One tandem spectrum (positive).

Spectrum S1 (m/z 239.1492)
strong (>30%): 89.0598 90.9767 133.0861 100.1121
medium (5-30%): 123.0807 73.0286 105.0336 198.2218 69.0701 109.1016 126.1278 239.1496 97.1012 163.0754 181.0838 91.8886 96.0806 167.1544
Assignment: The ion is C10H23O6+. Class: Organooxygen compounds. May be an in-source fragment. Estimated probability 0.99. tR 359 s.
Assigned peaks: 69.0701 C5H9+; 73.0286 C3H5O2+; 89.0598 C4H9O2+; 97.1012 C7H13+; 105.0336 C7H5O+; 109.1016 C8H13+; 123.0807 C8H11O+; 133.0861 C6H13O3+; 239.1496 precursor

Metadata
Sample origin: Homo sapiens
Instrument: Q Exactive
Study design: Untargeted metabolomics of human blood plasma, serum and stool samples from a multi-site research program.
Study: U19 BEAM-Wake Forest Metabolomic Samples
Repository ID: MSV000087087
